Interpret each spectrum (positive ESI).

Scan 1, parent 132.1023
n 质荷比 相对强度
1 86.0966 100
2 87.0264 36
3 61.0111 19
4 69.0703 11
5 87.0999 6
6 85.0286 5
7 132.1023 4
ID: The ion is C6H14NO2+. Likely class: Carboxylic acids and derivatives. May be an in-source fragment. Observed at 0.3 min.
Annotated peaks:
  132.1023 C6H14NO2+ precursor
  86.0966 C5H12N+ (CH2O2 lost)
  69.0703 C5H9+ (CH5NO2 lost)

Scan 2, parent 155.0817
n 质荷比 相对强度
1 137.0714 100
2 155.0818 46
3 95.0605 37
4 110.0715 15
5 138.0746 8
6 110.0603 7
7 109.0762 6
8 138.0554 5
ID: Ion C7H11N2O2+, likely [M+H]+ of C7H10N2O2; structure open. Observed at 0.3 min.
Chance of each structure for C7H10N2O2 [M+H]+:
  3-(1-methylimidazol-4-yl)propanoic acid, Cn1cnc(CCC(=O)O)c1 (0.13)
  other (0.87)
Annotated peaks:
  155.0818 C7H11N2O2+ precursor
  138.0554 C7H8NO2+ (NH3 lost)
  137.0714 C7H9N2O+ (H2O lost)
  110.0603 C6H8NO+ (CH3NO lost)
  109.0762 C6H9N2+ (CH2O2 lost)
  95.0605 C5H7N2+ (C2H4O2 lost)

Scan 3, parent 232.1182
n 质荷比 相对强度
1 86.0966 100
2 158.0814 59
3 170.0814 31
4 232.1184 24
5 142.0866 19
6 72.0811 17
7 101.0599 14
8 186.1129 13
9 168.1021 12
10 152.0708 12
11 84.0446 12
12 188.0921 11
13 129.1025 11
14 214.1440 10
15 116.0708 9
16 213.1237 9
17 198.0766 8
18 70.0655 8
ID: Ion C10H18NO5+, likely [M+H]+ of C10H17NO5; structure open. Likely class: Carboxylic acids and derivatives. Observed at 0.3 min.
Annotated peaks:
  232.1184 C10H18NO5+ precursor
  198.0766 C9H12NO4+ (CH6O lost)
  188.0921 C8H14NO4+ (C2H4O lost)
  186.1129 C9H16NO3+ (CH2O2 lost)
  170.0814 C8H12NO3+ (C2H6O2 lost)
  168.1021 C9H14NO2+ (CH2O2 + H2O lost)
  158.0814 C7H12NO3+ (C3H6O2 lost)
  152.0708 C8H10NO2+ (C2H8O3 lost)
  142.0866 C7H12NO2+ (C3H6O3 lost)
  116.0708 C5H10NO2+ (C5H8O3 lost)
  101.0599 C5H9O2+ (C5H9NO3 lost)
  86.0966 C5H12N+ (C5H6O5 lost)
  84.0446 C4H6NO+ (C6H12O4 lost)
  72.0811 C4H10N+ (C6H8O5 lost)
  70.0655 C4H8N+ (C6H10O5 lost)

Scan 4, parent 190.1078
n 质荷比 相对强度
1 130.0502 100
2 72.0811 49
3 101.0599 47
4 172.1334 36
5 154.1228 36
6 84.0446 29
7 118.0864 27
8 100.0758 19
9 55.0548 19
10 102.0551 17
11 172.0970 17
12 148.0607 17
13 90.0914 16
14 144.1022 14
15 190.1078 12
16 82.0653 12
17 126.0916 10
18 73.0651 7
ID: The ion is C8H16NO4+. Observed at 0.3 min.
Annotated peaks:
  190.1078 C8H16NO4+ precursor
  172.0970 C8H14NO3+ (H2O lost)
  148.0607 C5H10NO4+ (C3H6 lost)
  144.1022 C7H14NO2+ (CH2O2 lost)
  130.0502 C5H8NO3+ (C3H8O lost)
  126.0916 C7H12NO+ (CH2O2 + H2O lost)
  118.0864 C5H12NO2+ (C3H4O2 lost)
  102.0551 C4H8NO2+ (C4H8O2 lost)
  101.0599 C5H9O2+ (C3H7NO2 lost)
  100.0758 C5H10NO+ (C3H6O3 lost)
  90.0914 C4H12NO+ (C4H4O3 lost)
  84.0446 C4H6NO+ (C4H10O3 lost)
  82.0653 C5H8N+ (C3H8O4 lost)
  73.0651 C4H9O+ (C4H7NO3 lost)
  72.0811 C4H10N+ (C4H6O4 lost)
  55.0548 C4H7+ (C4H9NO4 lost)

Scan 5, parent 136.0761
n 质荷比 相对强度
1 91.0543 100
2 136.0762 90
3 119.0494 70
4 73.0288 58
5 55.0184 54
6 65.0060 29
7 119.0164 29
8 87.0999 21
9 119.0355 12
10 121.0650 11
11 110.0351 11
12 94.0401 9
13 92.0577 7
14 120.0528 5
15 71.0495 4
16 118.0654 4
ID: The ion is C8H10NO+. Observed at 0.4 min.
Annotated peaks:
  136.0762 C8H10NO+ precursor
  119.0494 C8H7O+ (NH3 lost)
  118.0654 C8H8N+ (H2O lost)
  91.0543 C7H7+ (CH3NO lost)
  71.0495 C4H7O+ (C4H3N lost)
  55.0184 C3H3O+ (C5H7N lost)

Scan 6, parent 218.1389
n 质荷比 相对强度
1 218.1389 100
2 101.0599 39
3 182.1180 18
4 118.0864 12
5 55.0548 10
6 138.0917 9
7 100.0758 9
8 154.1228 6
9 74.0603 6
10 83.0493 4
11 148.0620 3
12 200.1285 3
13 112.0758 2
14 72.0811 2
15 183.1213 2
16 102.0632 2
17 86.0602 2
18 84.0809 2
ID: The ion is C10H20NO4+. Observed at 0.4 min.
Annotated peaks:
  218.1389 C10H20NO4+ precursor
  200.1285 C10H18NO3+ (H2O lost)
  182.1180 C10H16NO2+ (2 H2O lost)
  154.1228 C9H16NO+ (CH2O2 + H2O lost)
  138.0917 C8H12NO+ (C2H8O3 lost)
  118.0864 C5H12NO2+ (C5H8O2 lost)
  112.0758 C6H10NO+ (C4H10O3 lost)
  101.0599 C5H9O2+ (C5H11NO2 lost)
  100.0758 C5H10NO+ (C5H10O3 lost)
  86.0602 C4H8NO+ (C6H12O3 lost)
  84.0809 C5H10N+ (C5H10O4 lost)
  83.0493 C5H7O+ (C5H13NO3 lost)
  74.0603 C3H8NO+ (C7H12O3 lost)
  72.0811 C4H10N+ (C6H10O4 lost)
  55.0548 C4H7+ (C6H13NO4 lost)

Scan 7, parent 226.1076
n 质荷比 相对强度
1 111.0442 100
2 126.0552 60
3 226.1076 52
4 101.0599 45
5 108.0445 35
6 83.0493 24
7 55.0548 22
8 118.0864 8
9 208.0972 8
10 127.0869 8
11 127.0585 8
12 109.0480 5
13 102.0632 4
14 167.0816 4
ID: Ion C11H16NO4+, likely [M+H]+ of C11H15NO4; structure open. Observed at 0.4 min.
Annotated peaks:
  226.1076 C11H16NO4+ precursor
  208.0972 C11H14NO3+ (H2O lost)
  126.0552 C6H8NO2+ (C5H8O2 lost)
  118.0864 C5H12NO2+ (C6H4O2 lost)
  111.0442 C6H7O2+ (C5H9NO2 lost)
  108.0445 C6H6NO+ (C5H10O3 lost)
  101.0599 C5H9O2+ (C6H7NO2 lost)
  83.0493 C5H7O+ (C6H9NO3 lost)
  55.0548 C4H7+ (C7H9NO4 lost)

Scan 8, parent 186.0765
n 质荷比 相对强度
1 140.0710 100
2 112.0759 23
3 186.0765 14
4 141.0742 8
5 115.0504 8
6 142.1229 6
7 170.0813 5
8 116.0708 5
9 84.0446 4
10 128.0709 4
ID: The ion is C8H12NO4+. Observed at 0.4 min.
Annotated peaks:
  186.0765 C8H12NO4+ precursor
  140.0710 C7H10NO2+ (CH2O2 lost)
  128.0709 C6H10NO2+ (C2H2O2 lost)
  116.0708 C5H10NO2+ (C3H2O2 lost)
  112.0759 C6H10NO+ (C2H2O3 lost)
  84.0446 C4H6NO+ (C4H6O3 lost)

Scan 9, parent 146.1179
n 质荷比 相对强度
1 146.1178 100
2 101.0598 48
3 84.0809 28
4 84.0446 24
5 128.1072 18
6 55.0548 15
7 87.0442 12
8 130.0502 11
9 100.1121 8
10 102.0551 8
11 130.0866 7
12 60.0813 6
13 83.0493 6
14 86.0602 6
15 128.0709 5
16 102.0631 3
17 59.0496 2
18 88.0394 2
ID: The ion is C7H16NO2+. Observed at 0.4 min.
Annotated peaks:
  146.1178 C7H16NO2+ precursor
  130.0866 C6H12NO2+ (CH4 lost)
  128.1072 C7H14NO+ (H2O lost)
  102.0551 C4H8NO2+ (C3H8 lost)
  101.0598 C5H9O2+ (C2H7N lost)
  100.1121 C6H14N+ (CH2O2 lost)
  88.0394 C3H6NO2+ (C4H10 lost)
  87.0442 C4H7O2+ (C3H9N lost)
  86.0602 C4H8NO+ (C3H8O lost)
  84.0809 C5H10N+ (C2H6O2 lost)
  84.0446 C4H6NO+ (C3H10O lost)
  83.0493 C5H7O+ (C2H9NO lost)
  60.0813 C3H10N+ (C4H6O2 lost)
  59.0496 C3H7O+ (C4H9NO lost)
  55.0548 C4H7+ (C3H9NO2 lost)

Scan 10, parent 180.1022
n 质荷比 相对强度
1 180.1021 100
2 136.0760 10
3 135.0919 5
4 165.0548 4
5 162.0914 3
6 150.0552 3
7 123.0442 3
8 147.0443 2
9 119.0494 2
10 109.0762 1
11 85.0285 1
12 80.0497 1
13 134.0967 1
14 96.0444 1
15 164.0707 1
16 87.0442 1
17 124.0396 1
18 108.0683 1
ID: Ion C10H14NO2+, likely [M+H]+ of C10H13NO2; structure open. Observed at 0.5 min.
Chance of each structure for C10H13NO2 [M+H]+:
  fusaric acid, CCCCc1ccc(C(=O)O)nc1 (0.10)
  other (0.90)
Annotated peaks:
  180.1021 C10H14NO2+ precursor
  164.0707 C9H10NO2+ (CH4 lost)
  162.0914 C10H12NO+ (H2O lost)
  150.0552 C8H8NO2+ (C2H6 lost)
  136.0760 C8H10NO+ (C2H4O lost)
  134.0967 C9H12N+ (CH2O2 lost)
  124.0396 C6H6NO2+ (C4H8 lost)
  123.0442 C7H7O2+ (C3H7N lost)
  119.0494 C8H7O+ (C2H7NO lost)
  96.0444 C5H6NO+ (C5H8O lost)
  87.0442 C4H7O2+ (C6H7N lost)
  85.0285 C4H5O2+ (C6H9N lost)
  80.0497 C5H6N+ (C5H8O2 lost)

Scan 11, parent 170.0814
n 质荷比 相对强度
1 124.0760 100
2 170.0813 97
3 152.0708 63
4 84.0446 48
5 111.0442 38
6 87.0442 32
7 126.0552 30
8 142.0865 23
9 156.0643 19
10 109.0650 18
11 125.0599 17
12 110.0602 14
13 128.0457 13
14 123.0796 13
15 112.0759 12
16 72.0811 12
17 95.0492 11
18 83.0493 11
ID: The ion is C8H12NO3+. Observed at 0.5 min.
Annotated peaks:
  170.0813 C8H12NO3+ precursor
  152.0708 C8H10NO2+ (H2O lost)
  142.0865 C7H12NO2+ (CO lost)
  126.0552 C6H8NO2+ (C2H4O lost)
  125.0599 C7H9O2+ (CH3NO lost)
  124.0760 C7H10NO+ (CH2O2 lost)
  112.0759 C6H10NO+ (C2H2O2 lost)
  111.0442 C6H7O2+ (C2H5NO lost)
  110.0602 C6H8NO+ (C2H4O2 lost)
  109.0650 C7H9O+ (CH3NO2 lost)
  95.0492 C6H7O+ (C2H5NO2 lost)
  87.0442 C4H7O2+ (C4H5NO lost)
  84.0446 C4H6NO+ (C4H6O2 lost)
  83.0493 C5H7O+ (C3H5NO2 lost)
  72.0811 C4H10N+ (C4H2O3 lost)

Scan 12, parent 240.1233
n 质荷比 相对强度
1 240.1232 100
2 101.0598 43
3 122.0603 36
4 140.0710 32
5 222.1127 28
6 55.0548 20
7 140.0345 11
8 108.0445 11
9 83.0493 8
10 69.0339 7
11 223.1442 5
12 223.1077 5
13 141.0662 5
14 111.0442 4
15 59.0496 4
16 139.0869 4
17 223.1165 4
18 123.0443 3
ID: The ion is C12H18NO4+. Observed at 0.5 min.
Annotated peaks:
  240.1232 C12H18NO4+ precursor
  222.1127 C12H16NO3+ (H2O lost)
  140.0710 C7H10NO2+ (C5H8O2 lost)
  140.0345 C6H6NO3+ (C6H12O lost)
  123.0443 C7H7O2+ (C5H11NO2 lost)
  122.0603 C7H8NO+ (C5H10O3 lost)
  111.0442 C6H7O2+ (C6H11NO2 lost)
  108.0445 C6H6NO+ (C6H12O3 lost)
  101.0598 C5H9O2+ (C7H9NO2 lost)
  83.0493 C5H7O+ (C7H11NO3 lost)
  69.0339 C4H5O+ (C8H13NO3 lost)
  59.0496 C3H7O+ (C9H11NO3 lost)
  55.0548 C4H7+ (C8H11NO4 lost)

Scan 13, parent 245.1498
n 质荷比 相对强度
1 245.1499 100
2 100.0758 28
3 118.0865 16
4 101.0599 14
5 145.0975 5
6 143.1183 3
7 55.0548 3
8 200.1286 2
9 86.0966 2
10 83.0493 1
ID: The ion is C11H21N2O4+. Observed at 0.5 min.
Annotated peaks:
  245.1499 C11H21N2O4+ precursor
  200.1286 C10H18NO3+ (CH3NO lost)
  145.0975 C6H13N2O2+ (C5H8O2 lost)
  143.1183 C7H15N2O+ (C4H6O3 lost)
  118.0865 C5H12NO2+ (C6H9NO2 lost)
  101.0599 C5H9O2+ (C6H12N2O2 lost)
  100.0758 C5H10NO+ (C6H11NO3 lost)
  86.0966 C5H12N+ (C6H9NO4 lost)
  83.0493 C5H7O+ (C6H14N2O3 lost)
  55.0548 C4H7+ (C7H14N2O4 lost)

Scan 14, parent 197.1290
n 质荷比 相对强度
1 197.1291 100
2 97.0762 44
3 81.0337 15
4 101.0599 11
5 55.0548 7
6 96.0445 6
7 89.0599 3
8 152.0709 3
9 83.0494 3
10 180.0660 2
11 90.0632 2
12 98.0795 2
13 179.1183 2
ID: Best ion formula, uncertain: C10H17N2O2+. Observed at 0.6 min.
Annotated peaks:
  197.1291 C10H17N2O2+ precursor
  179.1183 C10H15N2O+ (H2O lost)
  152.0709 C8H10NO2+ (C2H7N lost)
  101.0599 C5H9O2+ (C5H8N2 lost)
  97.0762 C5H9N2+ (C5H8O2 lost)
  96.0445 C5H6NO+ (C5H11NO lost)
  83.0494 C5H7O+ (C5H10N2O lost)
  81.0337 C5H5O+ (C5H12N2O lost)
  55.0548 C4H7+ (C6H10N2O2 lost)

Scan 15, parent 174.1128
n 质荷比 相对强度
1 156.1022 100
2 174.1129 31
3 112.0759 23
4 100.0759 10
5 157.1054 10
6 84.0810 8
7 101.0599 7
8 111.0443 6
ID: The ion is C8H16NO3+. Observed at 0.6 min.
Annotated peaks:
  174.1129 C8H16NO3+ precursor
  156.1022 C8H14NO2+ (H2O lost)
  112.0759 C6H10NO+ (C2H6O2 lost)
  111.0443 C6H7O2+ (C2H9NO lost)
  101.0599 C5H9O2+ (C3H7NO lost)
  100.0759 C5H10NO+ (C3H6O2 lost)
  84.0810 C5H10N+ (C3H6O3 lost)

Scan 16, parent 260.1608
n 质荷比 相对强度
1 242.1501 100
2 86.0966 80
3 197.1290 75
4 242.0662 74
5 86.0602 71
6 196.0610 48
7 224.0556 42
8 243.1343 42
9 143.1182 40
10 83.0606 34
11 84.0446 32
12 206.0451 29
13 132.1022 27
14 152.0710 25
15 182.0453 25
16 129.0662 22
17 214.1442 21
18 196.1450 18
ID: Ion C11H22N3O4+, likely [M+H]+ of C11H21N3O4; structure open. Observed at 0.6 min.
Annotated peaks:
  243.1343 C11H19N2O4+ (NH3 lost)
  242.1501 C11H20N3O3+ (H2O lost)
  197.1290 C10H17N2O2+ (CH5NO2 lost)
  196.1450 C10H18N3O+ (CH2O2 + H2O lost)
  152.0710 C8H10NO2+ (C3H12N2O2 lost)
  143.1182 C7H15N2O+ (C4H7NO3 lost)
  132.1022 C6H14NO2+ (C5H8N2O2 lost)
  129.0662 C5H9N2O2+ (C6H13NO2 lost)
  86.0966 C5H12N+ (C6H10N2O4 lost)
  86.0602 C4H8NO+ (C7H14N2O3 lost)
  84.0446 C4H6NO+ (C7H16N2O3 lost)
  83.0606 C4H7N2+ (C7H15NO4 lost)

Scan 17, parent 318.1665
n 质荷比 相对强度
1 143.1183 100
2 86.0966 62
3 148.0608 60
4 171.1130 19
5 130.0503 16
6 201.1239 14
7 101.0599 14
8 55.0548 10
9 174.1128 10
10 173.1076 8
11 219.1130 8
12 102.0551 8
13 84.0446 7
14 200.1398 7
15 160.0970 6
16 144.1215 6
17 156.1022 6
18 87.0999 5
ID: Ion C13H24N3O6+, likely [M+H]+ of C13H23N3O6; structure open. Observed at 0.6 min.
Annotated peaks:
  219.1130 C12H15N2O2+ (CH9NO4 lost)
  201.1239 C9H17N2O3+ (C4H7NO3 lost)
  200.1398 C9H18N3O2+ (C4H6O4 lost)
  174.1128 C8H16NO3+ (C5H8N2O3 lost)
  173.1076 C11H13N2+ (C2H11NO6 lost)
  171.1130 C8H15N2O2+ (C5H9NO4 lost)
  160.0970 C7H14NO3+ (C6H10N2O3 lost)
  156.1022 C8H14NO2+ (C5H10N2O4 lost)
  148.0608 C5H10NO4+ (C8H14N2O2 lost)
  143.1183 C7H15N2O+ (C6H9NO5 lost)
  130.0503 C5H8NO3+ (C8H16N2O3 lost)
  102.0551 C4H8NO2+
  101.0599 C5H9O2+
  86.0966 C5H12N+
  84.0446 C4H6NO+
  55.0548 C4H7+

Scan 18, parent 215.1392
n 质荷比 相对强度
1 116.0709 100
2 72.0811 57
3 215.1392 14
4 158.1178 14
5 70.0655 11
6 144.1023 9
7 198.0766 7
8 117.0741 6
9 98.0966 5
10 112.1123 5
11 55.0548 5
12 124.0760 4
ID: C10H18N2O3, [M+H]+: Valylproline or an isomer (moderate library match). CC(C)C(N)C(=O)N1CCCC1C(=O)O. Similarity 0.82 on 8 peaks. Observed at 0.6 min.
Annotated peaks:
  215.1392 C10H19N2O3+ precursor
  116.0709 C5H10NO2+ (C5H9NO lost)
  72.0811 C4H10N+ (C6H9NO3 lost)
  70.0655 C4H8N+ (C6H11NO3 lost)
  55.0548 C4H7+ (C6H12N2O3 lost)

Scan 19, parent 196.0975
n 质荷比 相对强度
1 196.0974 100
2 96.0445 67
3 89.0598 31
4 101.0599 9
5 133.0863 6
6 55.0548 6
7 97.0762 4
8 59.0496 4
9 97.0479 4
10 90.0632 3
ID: The ion is C10H14NO3+. Observed at 0.6 min.
Annotated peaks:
  196.0974 C10H14NO3+ precursor
  101.0599 C5H9O2+ (C5H5NO lost)
  96.0445 C5H6NO+ (C5H8O2 lost)
  89.0598 C4H9O2+ (C6H5NO lost)
  59.0496 C3H7O+ (C7H7NO2 lost)
  55.0548 C4H7+ (C6H7NO3 lost)

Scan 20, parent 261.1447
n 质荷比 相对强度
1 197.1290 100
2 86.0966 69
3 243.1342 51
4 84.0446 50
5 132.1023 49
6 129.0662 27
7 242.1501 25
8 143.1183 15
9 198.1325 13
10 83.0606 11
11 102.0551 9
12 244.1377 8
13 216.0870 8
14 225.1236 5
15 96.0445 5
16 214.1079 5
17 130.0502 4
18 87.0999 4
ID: Ion C11H21N2O5+, likely [M+H]+ of C11H20N2O5; structure open. Likely class: Carboxylic acids and derivatives. Observed at 0.6 min.
Chance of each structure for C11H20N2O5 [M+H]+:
  glutamylisoleucine, CCC(C)C(NC(=O)C(N)CCC(=O)O)C(=O)O (0.43)
  Glu-Leu, CC(C)CC(NC(=O)C(N)CCC(=O)O)C(=O)O (0.03)
  gamma-Glu-Ile, CCC(C)C(NC(=O)CCC(N)C(=O)O)C(=O)O (0.03)
  other (0.51)
Annotated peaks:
  243.1342 C11H19N2O4+ (H2O lost)
  225.1236 C11H17N2O3+ (2 H2O lost)
  216.0870 C9H14NO5+ (C2H7N lost)
  214.1079 C10H16NO4+ (CH5NO lost)
  197.1290 C10H17N2O2+ (CH2O2 + H2O lost)
  143.1183 C7H15N2O+ (C4H6O4 lost)
  132.1023 C6H14NO2+ (C5H7NO3 lost)
  130.0502 C5H8NO3+ (C6H13NO2 lost)
  129.0662 C5H9N2O2+ (C6H12O3 lost)
  102.0551 C4H8NO2+ (C7H13NO3 lost)
  96.0445 C5H6NO+ (C6H15NO4 lost)
  86.0966 C5H12N+ (C6H9NO5 lost)
  84.0446 C4H6NO+ (C7H15NO4 lost)
  83.0606 C4H7N2+ (C7H14O5 lost)

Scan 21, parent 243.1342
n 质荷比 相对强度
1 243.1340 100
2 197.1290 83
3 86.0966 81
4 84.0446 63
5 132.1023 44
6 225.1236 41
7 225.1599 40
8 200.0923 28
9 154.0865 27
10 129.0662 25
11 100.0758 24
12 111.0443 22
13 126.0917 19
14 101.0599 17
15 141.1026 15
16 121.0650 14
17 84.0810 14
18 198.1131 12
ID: The ion is C11H19N2O4+. Observed at 0.6 min.
Annotated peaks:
  243.1340 C11H19N2O4+ precursor
  225.1236 C11H17N2O3+ (H2O lost)
  200.0923 C9H14NO4+ (C2H5N lost)
  198.1131 C10H16NO3+ (CH3NO lost)
  197.1290 C10H17N2O2+ (CH2O2 lost)
  154.0865 C8H12NO2+ (C3H7NO2 lost)
  141.1026 C7H13N2O+ (C4H6O3 lost)
  132.1023 C6H14NO2+ (C5H5NO2 lost)
  129.0662 C5H9N2O2+ (C6H10O2 lost)
  126.0917 C7H12NO+ (C4H7NO3 lost)
  121.0650 C8H9O+ (C3H10N2O3 lost)
  111.0443 C6H7O2+ (C5H12N2O2 lost)
  101.0599 C5H9O2+ (C6H10N2O2 lost)
  100.0758 C5H10NO+ (C6H9NO3 lost)
  86.0966 C5H12N+ (C6H7NO4 lost)
  84.0810 C5H10N+ (C6H9NO4 lost)
  84.0446 C4H6NO+ (C7H13NO3 lost)

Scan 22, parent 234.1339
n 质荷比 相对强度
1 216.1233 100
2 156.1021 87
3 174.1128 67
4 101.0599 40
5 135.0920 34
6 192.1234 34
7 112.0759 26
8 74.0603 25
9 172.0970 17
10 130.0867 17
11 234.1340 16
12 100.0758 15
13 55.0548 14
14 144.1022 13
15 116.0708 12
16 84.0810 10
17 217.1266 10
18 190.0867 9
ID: Ion C10H20NO5+, likely [M+H]+ of C10H19NO5; structure open. Observed at 0.6 min.
Annotated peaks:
  234.1340 C10H20NO5+ precursor
  216.1233 C10H18NO4+ (H2O lost)
  192.1234 C8H18NO4+ (C2H2O lost)
  174.1128 C8H16NO3+ (C2H4O2 lost)
  172.0970 C8H14NO3+ (C2H6O2 lost)
  156.1021 C8H14NO2+ (C2H6O3 lost)
  144.1022 C7H14NO2+ (C3H6O3 lost)
  130.0867 C6H12NO2+ (C4H8O3 lost)
  116.0708 C5H10NO2+ (C5H10O3 lost)
  112.0759 C6H10NO+ (C4H10O4 lost)
  101.0599 C5H9O2+ (C5H11NO3 lost)
  100.0758 C5H10NO+ (C5H10O4 lost)
  84.0810 C5H10N+ (C5H10O5 lost)
  74.0603 C3H8NO+ (C7H12O4 lost)
  55.0548 C4H7+ (C6H13NO5 lost)

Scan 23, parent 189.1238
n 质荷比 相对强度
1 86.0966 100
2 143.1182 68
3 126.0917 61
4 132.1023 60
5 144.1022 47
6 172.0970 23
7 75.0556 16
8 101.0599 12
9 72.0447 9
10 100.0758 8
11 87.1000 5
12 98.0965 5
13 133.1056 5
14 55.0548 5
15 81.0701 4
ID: The ion is C8H17N2O3+. Observed at 0.6 min.
Annotated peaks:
  172.0970 C8H14NO3+ (NH3 lost)
  144.1022 C7H14NO2+ (CH3NO lost)
  143.1182 C7H15N2O+ (CH2O2 lost)
  132.1023 C6H14NO2+ (C2H3NO lost)
  126.0917 C7H12NO+ (CH5NO2 lost)
  101.0599 C5H9O2+ (C3H8N2O lost)
  100.0758 C5H10NO+ (C3H7NO2 lost)
  98.0965 C6H12N+ (C2H5NO3 lost)
  86.0966 C5H12N+ (C3H5NO3 lost)
  81.0701 C6H9+ (C2H8N2O3 lost)
  75.0556 C2H7N2O+ (C6H10O2 lost)
  72.0447 C3H6NO+ (C5H11NO2 lost)
  55.0548 C4H7+ (C4H10N2O3 lost)

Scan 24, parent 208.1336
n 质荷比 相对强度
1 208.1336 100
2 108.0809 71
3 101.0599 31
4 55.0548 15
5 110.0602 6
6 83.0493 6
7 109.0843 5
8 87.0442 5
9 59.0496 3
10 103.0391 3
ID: The ion is C12H18NO2+. Observed at 0.6 min.
Annotated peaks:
  208.1336 C12H18NO2+ precursor
  110.0602 C6H8NO+ (C6H10O lost)
  108.0809 C7H10N+ (C5H8O2 lost)
  101.0599 C5H9O2+ (C7H9N lost)
  87.0442 C4H7O2+ (C8H11N lost)
  83.0493 C5H7O+ (C7H11NO lost)
  59.0496 C3H7O+ (C9H11NO lost)
  55.0548 C4H7+ (C8H11NO2 lost)

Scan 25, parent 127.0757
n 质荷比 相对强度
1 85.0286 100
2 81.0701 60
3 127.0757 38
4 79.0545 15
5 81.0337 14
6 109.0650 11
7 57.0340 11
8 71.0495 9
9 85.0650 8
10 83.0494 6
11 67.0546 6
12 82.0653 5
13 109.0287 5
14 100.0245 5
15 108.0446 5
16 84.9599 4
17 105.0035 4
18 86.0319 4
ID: The ion is C7H11O2+. Observed at 0.7 min.
Annotated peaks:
  127.0757 C7H11O2+ precursor
  109.0650 C7H9O+ (H2O lost)
  85.0650 C5H9O+ (C2H2O lost)
  85.0286 C4H5O2+ (C3H6 lost)
  83.0494 C5H7O+ (C2H4O lost)
  81.0701 C6H9+ (CH2O2 lost)
  81.0337 C5H5O+ (C2H6O lost)
  79.0545 C6H7+ (CH4O2 lost)
  71.0495 C4H7O+ (C3H4O lost)
  67.0546 C5H7+ (C2H4O2 lost)
  57.0340 C3H5O+ (C4H6O lost)

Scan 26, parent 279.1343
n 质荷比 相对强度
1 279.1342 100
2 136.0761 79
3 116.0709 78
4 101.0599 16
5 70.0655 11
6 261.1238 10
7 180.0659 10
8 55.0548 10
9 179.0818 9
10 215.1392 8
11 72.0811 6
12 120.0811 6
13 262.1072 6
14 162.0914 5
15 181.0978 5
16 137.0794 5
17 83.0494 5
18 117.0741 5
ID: C14H18N2O4, [M+H]+: tyrosyl-proline or an isomer (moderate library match). NC(Cc1ccc(O)cc1)C(=O)N1CCCC1C(=O)O. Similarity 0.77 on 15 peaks. Observed at 0.7 min.
Annotated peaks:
  279.1342 C14H19N2O4+ precursor
  262.1072 C14H16NO4+ (NH3 lost)
  136.0761 C8H10NO+ (C6H9NO3 lost)
  120.0811 C8H10N+ (C6H9NO4 lost)
  116.0709 C5H10NO2+ (C9H9NO2 lost)
  72.0811 C4H10N+
  70.0655 C4H8N+

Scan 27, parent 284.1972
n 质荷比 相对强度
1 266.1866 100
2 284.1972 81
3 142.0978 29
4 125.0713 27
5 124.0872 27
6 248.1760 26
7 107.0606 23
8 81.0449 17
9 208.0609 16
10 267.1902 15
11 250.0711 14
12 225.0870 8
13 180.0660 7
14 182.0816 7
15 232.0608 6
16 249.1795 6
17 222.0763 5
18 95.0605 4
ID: Ion C14H26N3O3+, likely [M+H]+ of C14H25N3O3; structure open. Observed at 0.7 min.
Chance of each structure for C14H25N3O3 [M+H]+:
  CCCCCC(O)CC(=O)NC(CO)Cc1cnc[nH]1 (in silico) (0.06)
  O=C(CCCCCCCO)NC(CO)Cc1cnc[nH]1 (in silico) (0.03)
  CCC(O)CCCCC(=O)NC(CO)Cc1cnc[nH]1 (in silico) (0.03)
  other (0.88)
Annotated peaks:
  284.1972 C14H26N3O3+ precursor
  266.1866 C14H24N3O2+ (H2O lost)
  248.1760 C14H22N3O+ (2 H2O lost)
  182.0816 C9H12NO3+ (C5H14N2 lost)
  142.0978 C6H12N3O+ (C8H14O2 lost)
  125.0713 C6H9N2O+ (C8H17NO2 lost)
  124.0872 C6H10N3+ (C8H16O3 lost)
  107.0606 C6H7N2+ (C8H19NO3 lost)
  95.0605 C5H7N2+ (C9H19NO3 lost)
  81.0449 C4H5N2+

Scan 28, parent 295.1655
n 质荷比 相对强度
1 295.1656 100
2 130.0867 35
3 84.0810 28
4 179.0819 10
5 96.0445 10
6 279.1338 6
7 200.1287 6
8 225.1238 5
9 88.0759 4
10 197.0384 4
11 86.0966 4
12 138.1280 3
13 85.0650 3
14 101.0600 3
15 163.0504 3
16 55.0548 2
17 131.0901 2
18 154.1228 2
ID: The ion is C15H23N2O4+. Likely class: Carboxylic acids and derivatives. Observed at 0.7 min.
Annotated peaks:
  295.1656 C15H23N2O4+ precursor
  279.1338 C14H19N2O4+ (CH4 lost)
  225.1238 C11H17N2O3+ (C4H6O lost)
  200.1287 C10H18NO3+ (C5H5NO lost)
  179.0819 C9H11N2O2+ (C6H12O2 lost)
  163.0504 C8H7N2O2+ (C7H16O2 lost)
  154.1228 C9H16NO+ (C6H7NO3 lost)
  138.1280 C9H16N+ (C6H7NO4 lost)
  130.0867 C6H12NO2+ (C9H11NO2 lost)
  101.0600 C5H9O2+ (C10H14N2O2 lost)
  96.0445 C5H6NO+ (C10H17NO3 lost)
  88.0759 C4H10NO+
  86.0966 C5H12N+
  85.0650 C5H9O+
  84.0810 C5H10N+
  55.0548 C4H7+

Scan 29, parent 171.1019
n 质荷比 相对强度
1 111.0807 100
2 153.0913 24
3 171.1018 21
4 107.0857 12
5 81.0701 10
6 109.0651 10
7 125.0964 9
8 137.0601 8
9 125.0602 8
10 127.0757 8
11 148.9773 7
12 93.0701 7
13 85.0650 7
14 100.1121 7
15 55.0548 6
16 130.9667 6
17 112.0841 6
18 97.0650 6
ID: Ion C9H15O3+, likely [M+H]+ of C9H14O3; structure open. Observed at 0.8 min.
Annotated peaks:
  171.1018 C9H15O3+ precursor
  153.0913 C9H13O2+ (H2O lost)
  137.0601 C8H9O2+ (CH6O lost)
  127.0757 C7H11O2+ (C2H4O lost)
  125.0964 C8H13O+ (CH2O2 lost)
  125.0602 C7H9O2+ (C2H6O lost)
  111.0807 C7H11O+ (C2H4O2 lost)
  109.0651 C7H9O+ (C2H6O2 lost)
  107.0857 C8H11+ (CH2O2 + H2O lost)
  97.0650 C6H9O+ (C3H6O2 lost)
  93.0701 C7H9+ (C2H6O3 lost)
  85.0650 C5H9O+ (C4H6O2 lost)
  81.0701 C6H9+ (C3H6O3 lost)
  55.0548 C4H7+ (C5H8O3 lost)

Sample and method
Organism or sample type: Homo sapiens
MS platform: Q Exactive
Study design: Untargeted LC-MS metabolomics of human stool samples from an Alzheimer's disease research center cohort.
Material: stool
Study: U19 Stanford ADRC Samples
Repository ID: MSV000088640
